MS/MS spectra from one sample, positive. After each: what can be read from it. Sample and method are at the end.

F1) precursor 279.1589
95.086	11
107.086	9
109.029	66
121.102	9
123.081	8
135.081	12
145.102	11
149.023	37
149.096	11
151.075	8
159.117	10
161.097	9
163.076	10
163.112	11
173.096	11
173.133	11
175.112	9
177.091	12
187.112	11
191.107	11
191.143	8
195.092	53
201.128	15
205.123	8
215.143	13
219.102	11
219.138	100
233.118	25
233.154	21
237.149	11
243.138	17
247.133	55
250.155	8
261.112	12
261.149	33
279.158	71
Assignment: The ion is C16H23O4+. Confidence 1.00. Eluted at 854 s.

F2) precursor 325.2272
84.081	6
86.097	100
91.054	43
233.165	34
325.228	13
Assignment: C21H29N2O, seen as [M]+; assigned to Denatonium, CC[N+](CC)(CC(=O)Nc1c(C)cccc1C)Cc1ccccc1. Class: Carboxylic acids and derivatives. Confidence 0.90. Eluted at 855 s.
Candidates for C21H29N2O [M]+, with the chance of each: 0.90 Denatonium, CC[N+](CC)(CC(=O)Nc1c(C)cccc1C)Cc1ccccc1 | 0.10 something else

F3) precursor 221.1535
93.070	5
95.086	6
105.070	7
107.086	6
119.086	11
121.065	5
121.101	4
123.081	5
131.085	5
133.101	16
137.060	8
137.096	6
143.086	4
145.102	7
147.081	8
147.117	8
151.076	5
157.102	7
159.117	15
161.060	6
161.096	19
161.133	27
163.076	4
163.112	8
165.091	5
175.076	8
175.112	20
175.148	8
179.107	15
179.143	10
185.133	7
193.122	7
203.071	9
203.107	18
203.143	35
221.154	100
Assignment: The ion is C14H21O2+. Confidence 0.99. Eluted at 855 s.

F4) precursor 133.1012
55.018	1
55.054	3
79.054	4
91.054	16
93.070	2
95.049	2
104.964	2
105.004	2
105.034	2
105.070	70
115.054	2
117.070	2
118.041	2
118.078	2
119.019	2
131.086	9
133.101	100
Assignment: The ion is C10H13+. Confidence 1.00. Eluted at 859 s.

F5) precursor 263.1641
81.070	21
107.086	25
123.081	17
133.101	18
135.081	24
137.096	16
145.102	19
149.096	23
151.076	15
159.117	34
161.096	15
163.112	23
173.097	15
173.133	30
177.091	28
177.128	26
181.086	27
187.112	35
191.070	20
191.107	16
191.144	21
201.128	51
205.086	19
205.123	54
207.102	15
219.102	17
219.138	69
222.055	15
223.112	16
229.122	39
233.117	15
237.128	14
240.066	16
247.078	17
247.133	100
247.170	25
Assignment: The ion is C16H23O3+. Confidence 1.00. Eluted at 867 s.

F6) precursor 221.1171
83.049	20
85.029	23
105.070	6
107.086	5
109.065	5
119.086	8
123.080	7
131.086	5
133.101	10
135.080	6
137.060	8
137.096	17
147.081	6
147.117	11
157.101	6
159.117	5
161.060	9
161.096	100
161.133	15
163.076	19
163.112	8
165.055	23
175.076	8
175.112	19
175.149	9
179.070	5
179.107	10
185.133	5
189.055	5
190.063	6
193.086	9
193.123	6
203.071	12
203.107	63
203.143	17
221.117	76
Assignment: The ion is C13H17O3+. Confidence 1.00. Eluted at 872 s.

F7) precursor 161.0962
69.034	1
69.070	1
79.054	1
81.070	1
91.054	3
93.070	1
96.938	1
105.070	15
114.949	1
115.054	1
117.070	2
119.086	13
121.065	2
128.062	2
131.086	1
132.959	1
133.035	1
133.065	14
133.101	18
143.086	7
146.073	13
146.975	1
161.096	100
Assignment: The ion is C11H13O+. Confidence 0.99. Eluted at 872 s.

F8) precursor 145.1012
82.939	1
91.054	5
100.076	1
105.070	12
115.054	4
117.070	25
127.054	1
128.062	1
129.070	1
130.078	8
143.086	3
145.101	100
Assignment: The ion is C11H13+. Confidence 1.00. Eluted at 874 s.

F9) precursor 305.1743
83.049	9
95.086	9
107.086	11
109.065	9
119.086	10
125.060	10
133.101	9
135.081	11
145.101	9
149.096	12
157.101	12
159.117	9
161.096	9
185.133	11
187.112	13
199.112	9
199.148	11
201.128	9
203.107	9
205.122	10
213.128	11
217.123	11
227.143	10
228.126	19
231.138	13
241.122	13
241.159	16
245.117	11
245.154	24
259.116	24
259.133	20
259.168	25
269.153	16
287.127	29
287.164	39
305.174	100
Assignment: The ion is C18H25O4+. Confidence 1.00. Eluted at 874 s.

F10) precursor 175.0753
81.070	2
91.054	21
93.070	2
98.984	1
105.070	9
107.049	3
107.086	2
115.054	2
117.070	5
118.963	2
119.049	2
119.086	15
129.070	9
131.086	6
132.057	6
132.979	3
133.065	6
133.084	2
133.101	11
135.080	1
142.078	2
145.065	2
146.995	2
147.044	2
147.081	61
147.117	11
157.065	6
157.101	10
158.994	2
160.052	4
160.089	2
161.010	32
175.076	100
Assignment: The ion is C11H11O2+. Confidence 1.00. Eluted at 876 s.

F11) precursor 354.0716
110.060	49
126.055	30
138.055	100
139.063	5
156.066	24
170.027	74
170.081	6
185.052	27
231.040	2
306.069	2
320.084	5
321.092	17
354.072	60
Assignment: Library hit: 4'-O-Demethyl pantoprazole sulfide; C15H13F2N3O3S; [M+H]+; COc1c(CSc2nc3ccc(OC(F)F)cc3[nH]2)[nH]ccc1=O. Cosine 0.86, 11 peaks. Eluted at 880 s.

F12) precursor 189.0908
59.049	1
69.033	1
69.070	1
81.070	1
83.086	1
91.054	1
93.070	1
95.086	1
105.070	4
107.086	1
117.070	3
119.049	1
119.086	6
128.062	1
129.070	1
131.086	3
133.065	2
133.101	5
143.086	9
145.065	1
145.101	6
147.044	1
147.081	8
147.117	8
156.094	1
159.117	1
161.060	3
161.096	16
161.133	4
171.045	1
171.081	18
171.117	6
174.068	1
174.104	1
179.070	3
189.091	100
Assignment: The ion is C12H13O2+. Confidence 0.99. Eluted at 881 s.

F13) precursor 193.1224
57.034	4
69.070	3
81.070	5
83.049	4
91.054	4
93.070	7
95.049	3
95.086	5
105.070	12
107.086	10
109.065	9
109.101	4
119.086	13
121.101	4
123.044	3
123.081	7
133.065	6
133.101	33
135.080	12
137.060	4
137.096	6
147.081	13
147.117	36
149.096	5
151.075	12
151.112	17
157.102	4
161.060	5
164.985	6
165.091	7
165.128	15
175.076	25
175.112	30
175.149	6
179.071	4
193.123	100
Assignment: The ion is C12H17O2+. Confidence 1.00. Eluted at 882 s.

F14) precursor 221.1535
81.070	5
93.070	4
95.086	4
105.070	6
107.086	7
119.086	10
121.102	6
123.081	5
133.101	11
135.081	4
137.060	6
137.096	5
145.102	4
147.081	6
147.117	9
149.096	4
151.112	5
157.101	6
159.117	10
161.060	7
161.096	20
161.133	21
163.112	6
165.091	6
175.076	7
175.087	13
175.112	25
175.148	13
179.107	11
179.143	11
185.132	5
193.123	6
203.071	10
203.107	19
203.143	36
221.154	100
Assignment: The ion is C14H21O2+. Confidence 0.99. Eluted at 891 s.

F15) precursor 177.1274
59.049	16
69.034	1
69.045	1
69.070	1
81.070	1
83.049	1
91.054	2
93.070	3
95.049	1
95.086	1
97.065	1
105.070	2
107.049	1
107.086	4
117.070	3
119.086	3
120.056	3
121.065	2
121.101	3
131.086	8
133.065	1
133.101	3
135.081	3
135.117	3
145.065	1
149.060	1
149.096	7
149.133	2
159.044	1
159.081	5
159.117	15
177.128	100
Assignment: The ion is C12H17O+. Confidence 1.00. Eluted at 892 s.

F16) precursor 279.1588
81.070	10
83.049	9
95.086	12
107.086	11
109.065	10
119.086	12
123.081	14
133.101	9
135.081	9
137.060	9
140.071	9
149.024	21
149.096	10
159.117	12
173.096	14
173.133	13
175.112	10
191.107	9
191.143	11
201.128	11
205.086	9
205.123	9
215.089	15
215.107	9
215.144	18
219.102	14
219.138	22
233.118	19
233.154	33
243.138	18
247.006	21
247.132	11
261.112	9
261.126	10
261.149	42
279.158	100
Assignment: The ion is C16H23O4+. Confidence 0.99. Eluted at 894 s.

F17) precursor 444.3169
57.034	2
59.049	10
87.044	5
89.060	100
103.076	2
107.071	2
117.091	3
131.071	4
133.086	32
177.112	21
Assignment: Likely formula C20H42O9 ([M+NH4]+, ion C20H46NO9+). Confidence 0.99. Eluted at 896 s.
Candidates for C20H42O9 [M+NH4]+, with the chance of each: 0.12 CC(O)COC(C)COC(C)COC(C)COCCOCCOCCOCCO (in silico) | 0.09 CC(CO)OCC(C)OCC(C)OCC(C)OCCOCCOCCOCCO (in silico) | 0.79 something else

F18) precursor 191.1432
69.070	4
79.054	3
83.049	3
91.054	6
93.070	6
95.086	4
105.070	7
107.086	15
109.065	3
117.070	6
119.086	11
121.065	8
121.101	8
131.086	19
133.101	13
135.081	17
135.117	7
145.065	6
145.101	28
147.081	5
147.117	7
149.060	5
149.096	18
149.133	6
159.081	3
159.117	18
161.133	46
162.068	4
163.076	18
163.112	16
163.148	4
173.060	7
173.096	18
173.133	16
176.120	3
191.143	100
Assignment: The ion is C13H19O+. Confidence 1.00. Eluted at 897 s.

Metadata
MS platform: Q Exactive HF
Preparation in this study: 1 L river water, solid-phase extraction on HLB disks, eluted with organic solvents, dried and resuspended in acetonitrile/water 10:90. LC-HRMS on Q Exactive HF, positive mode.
Method: LC-HRMS Q Exactive HF, positive mode
Material: river surface water
Setting: river, Luxembourg monitoring
Extract: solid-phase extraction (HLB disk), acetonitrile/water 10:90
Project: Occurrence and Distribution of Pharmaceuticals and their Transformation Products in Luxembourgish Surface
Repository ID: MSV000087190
